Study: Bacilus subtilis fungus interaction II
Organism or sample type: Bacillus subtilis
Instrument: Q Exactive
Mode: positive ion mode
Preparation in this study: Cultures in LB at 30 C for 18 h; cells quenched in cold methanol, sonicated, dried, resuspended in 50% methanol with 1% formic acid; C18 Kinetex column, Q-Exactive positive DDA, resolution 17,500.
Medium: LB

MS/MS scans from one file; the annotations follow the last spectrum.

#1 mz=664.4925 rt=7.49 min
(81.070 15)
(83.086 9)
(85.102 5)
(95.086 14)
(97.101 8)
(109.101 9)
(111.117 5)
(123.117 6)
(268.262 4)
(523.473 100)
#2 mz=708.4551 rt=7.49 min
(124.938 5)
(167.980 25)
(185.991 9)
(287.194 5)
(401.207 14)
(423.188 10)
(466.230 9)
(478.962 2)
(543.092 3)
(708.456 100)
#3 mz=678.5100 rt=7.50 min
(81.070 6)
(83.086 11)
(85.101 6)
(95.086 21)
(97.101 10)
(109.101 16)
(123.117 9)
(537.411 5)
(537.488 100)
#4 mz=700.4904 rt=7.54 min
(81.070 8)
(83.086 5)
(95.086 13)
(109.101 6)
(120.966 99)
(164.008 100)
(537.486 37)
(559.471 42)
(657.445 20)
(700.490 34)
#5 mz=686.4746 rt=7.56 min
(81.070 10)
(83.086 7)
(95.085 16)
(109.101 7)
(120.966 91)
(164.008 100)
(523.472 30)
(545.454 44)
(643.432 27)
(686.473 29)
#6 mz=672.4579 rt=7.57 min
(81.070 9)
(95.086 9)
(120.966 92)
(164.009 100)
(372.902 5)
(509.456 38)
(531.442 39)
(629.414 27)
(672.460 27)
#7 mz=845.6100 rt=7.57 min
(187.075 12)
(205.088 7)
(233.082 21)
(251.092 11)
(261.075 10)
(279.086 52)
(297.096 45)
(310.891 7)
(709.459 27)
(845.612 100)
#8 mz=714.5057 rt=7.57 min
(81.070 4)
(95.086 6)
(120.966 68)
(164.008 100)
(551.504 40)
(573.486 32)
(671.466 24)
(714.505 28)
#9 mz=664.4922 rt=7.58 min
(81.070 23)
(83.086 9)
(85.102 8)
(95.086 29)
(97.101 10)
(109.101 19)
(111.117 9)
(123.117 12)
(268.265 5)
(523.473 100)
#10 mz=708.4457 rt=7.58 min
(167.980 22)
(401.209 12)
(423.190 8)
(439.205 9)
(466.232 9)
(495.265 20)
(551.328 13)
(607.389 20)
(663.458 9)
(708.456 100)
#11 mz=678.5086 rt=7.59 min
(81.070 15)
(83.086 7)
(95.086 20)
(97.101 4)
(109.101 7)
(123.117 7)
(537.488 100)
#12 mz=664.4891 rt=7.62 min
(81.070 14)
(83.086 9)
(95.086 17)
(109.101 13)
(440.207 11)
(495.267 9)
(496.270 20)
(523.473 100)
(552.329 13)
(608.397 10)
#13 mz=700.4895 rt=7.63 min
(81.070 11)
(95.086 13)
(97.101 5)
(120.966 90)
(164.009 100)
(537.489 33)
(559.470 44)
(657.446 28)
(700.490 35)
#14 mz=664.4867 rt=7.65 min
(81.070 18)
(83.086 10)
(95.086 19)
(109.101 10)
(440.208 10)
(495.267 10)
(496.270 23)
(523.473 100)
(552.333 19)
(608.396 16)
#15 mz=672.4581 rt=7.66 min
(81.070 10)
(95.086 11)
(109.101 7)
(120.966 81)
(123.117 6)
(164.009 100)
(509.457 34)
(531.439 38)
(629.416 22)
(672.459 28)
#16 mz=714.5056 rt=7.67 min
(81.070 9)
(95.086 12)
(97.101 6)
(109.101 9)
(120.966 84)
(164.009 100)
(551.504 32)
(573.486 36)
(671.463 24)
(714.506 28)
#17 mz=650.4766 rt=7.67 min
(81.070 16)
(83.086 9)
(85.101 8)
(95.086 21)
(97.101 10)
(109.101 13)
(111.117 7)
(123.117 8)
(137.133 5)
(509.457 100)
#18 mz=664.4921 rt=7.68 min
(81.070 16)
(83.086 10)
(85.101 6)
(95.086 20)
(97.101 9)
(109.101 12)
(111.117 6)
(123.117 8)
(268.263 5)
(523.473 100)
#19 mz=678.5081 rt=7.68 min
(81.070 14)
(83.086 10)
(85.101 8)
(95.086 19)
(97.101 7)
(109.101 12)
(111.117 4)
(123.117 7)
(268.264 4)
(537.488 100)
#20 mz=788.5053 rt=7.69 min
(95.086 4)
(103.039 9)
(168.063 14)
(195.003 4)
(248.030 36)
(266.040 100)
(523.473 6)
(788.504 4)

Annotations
1 (664.4925): [M+H]+ of PE 30:0, C35H70NO8P (rule-based lipid annotation).
Annotated peaks: 523.473 C33H63O4+ (C2H8NO4P lost); 123.117 C9H15+; 111.117 C8H15+; 109.101 C8H13+; 97.101 C7H13+; 95.086 C7H11+; 85.102 C6H13+; 83.086 C6H11+; 81.070 C6H9+
2 (708.4551): Unknown.
3 (678.5100): Fragments are those of a phosphatidylethanolamine. Mass fits PE 31:0, C36H72NO8P, as [M+H]+.
Annotated peaks: 537.488 C34H65O4+ (C2H8NO4P lost); 123.117 C9H15+; 109.101 C8H13+; 97.101 C7H13+; 95.086 C7H11+; 85.101 C6H13+; 83.086 C6H11+; 81.070 C6H9+
4 (700.4904): Likely formula C36H72NO8P ([M+Na]+, ion C36H72NNaO8P+).
Annotated peaks: 700.490 C36H72NNaO8P+ precursor; 657.445 C34H67NaO8P+ (C2H5N lost); 559.471 C34H64NaO4+ (C2H8NO4P lost); 164.008 C2H8NNaO4P+; 109.101 C8H13+; 95.086 C7H11+; 83.086 C6H11+; 81.070 C6H9+
5 (686.4746): Likely formula C35H70NO8P ([M+Na]+, ion C35H70NNaO8P+). Likely class: Glycerophospholipids.
Annotated peaks: 686.473 C35H70NNaO8P+ precursor; 643.432 C33H65NaO8P+ (C2H5N lost); 545.454 C33H62NaO4+ (C2H8NO4P lost); 164.008 C2H8NNaO4P+; 109.101 C8H13+; 95.085 C7H11+; 83.086 C6H11+; 81.070 C6H9+
6 (672.4579): [M+Na]+ of PE 29:0, C34H68NO8P.
Annotated peaks: 672.460 C34H68NNaO8P+ precursor; 629.414 C32H63NaO8P+ (C2H5N lost); 164.009 C2H8NNaO4P+; 95.086 C7H11+; 81.070 C6H9+
7 (845.6100): No confident match or formula.
8 (714.5057): Lipid PE 32:0 (C37H74NO8P, [M+Na]+), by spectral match.
Annotated peaks: 714.505 C37H74NNaO8P+ precursor; 671.466 C35H69NaO8P+ (C2H5N lost); 573.486 C35H66NaO4+ (C2H8NO4P lost); 164.008 C2H8NNaO4P+
9 (664.4922): Lipid: PE 30:0 (C35H70NO8P, [M+H]+). Only the total of carbons and double bonds is known.
Annotated peaks: 523.473 C33H63O4+ (C2H8NO4P lost); 268.265 C17H34NO+; 123.117 C9H15+; 111.117 C8H15+; 109.101 C8H13+; 97.101 C7H13+; 95.086 C7H11+; 85.102 C6H13+; 83.086 C6H11+; 81.070 C6H9+
10 (708.4457): Unknown.
11 (678.5086): Level 3: PE 31:0 | C36H72NO8P | [M+H]+.
Annotated peaks: 537.488 C34H65O4+ (C2H8NO4P lost); 123.117 C9H15+; 109.101 C8H13+; 97.101 C7H13+; 95.086 C7H11+; 83.086 C6H11+; 81.070 C6H9+
12 (664.4891): Level 3: PE 30:0 | C35H70NO8P | [M+H]+.
Annotated peaks: 523.473 C33H63O4+ (C2H8NO4P lost); 109.101 C8H13+; 95.086 C7H11+; 83.086 C6H11+; 81.070 C6H9+
13 (700.4895): Likely formula C36H72NO8P ([M+Na]+, ion C36H72NNaO8P+).
Annotated peaks: 700.490 C36H72NNaO8P+ precursor; 657.446 C34H67NaO8P+ (C2H5N lost); 559.470 C34H64NaO4+ (C2H8NO4P lost); 537.489 C34H65O4+ (C2H7NNaO4P lost); 164.009 C2H8NNaO4P+; 97.101 C7H13+; 95.086 C7H11+; 81.070 C6H9+
14 (664.4867): The ion is C35H71NO8P+.
Annotated peaks: 523.473 C33H63O4+ (C2H8NO4P lost); 109.101 C8H13+; 95.086 C7H11+; 83.086 C6H11+; 81.070 C6H9+
15 (672.4581): [M+Na]+ of PE 29:0, C34H68NO8P.
Annotated peaks: 672.459 C34H68NNaO8P+ precursor; 629.416 C32H63NaO8P+ (C2H5N lost); 531.439 C32H60NaO4+ (C2H8NO4P lost); 164.009 C2H8NNaO4P+; 123.117 C9H15+; 109.101 C8H13+; 95.086 C7H11+; 81.070 C6H9+
16 (714.5056): Likely formula C37H74NO8P ([M+Na]+, ion C37H74NNaO8P+).
Annotated peaks: 714.506 C37H74NNaO8P+ precursor; 671.463 C35H69NaO8P+ (C2H5N lost); 573.486 C35H66NaO4+ (C2H8NO4P lost); 164.009 C2H8NNaO4P+; 109.101 C8H13+; 97.101 C7H13+; 95.086 C7H11+; 81.070 C6H9+
17 (650.4766): Level 3: PE 29:0 | C34H68NO8P | [M+H]+.
Annotated peaks: 509.457 C32H61O4+ (C2H8NO4P lost); 137.133 C10H17+; 123.117 C9H15+; 111.117 C8H15+; 109.101 C8H13+; 97.101 C7H13+; 95.086 C7H11+; 85.101 C6H13+; 83.086 C6H11+; 81.070 C6H9+
18 (664.4921): Fragments are those of a phosphatidylethanolamine. Mass fits PE 30:0, C35H70NO8P, as [M+H]+. Sum composition; the individual chains are not resolved.
Annotated peaks: 523.473 C33H63O4+ (C2H8NO4P lost); 268.263 C17H34NO+; 123.117 C9H15+; 111.117 C8H15+; 109.101 C8H13+; 97.101 C7H13+; 95.086 C7H11+; 85.101 C6H13+; 83.086 C6H11+; 81.070 C6H9+
19 (678.5081): Level 3: PE 31:0 | C36H72NO8P | [M+H]+.
Annotated peaks: 537.488 C34H65O4+ (C2H8NO4P lost); 268.264 C17H34NO+; 123.117 C9H15+; 111.117 C8H15+; 109.101 C8H13+; 97.101 C7H13+; 95.086 C7H11+; 85.101 C6H13+; 83.086 C6H11+; 81.070 C6H9+
20 (788.5053): Unknown.
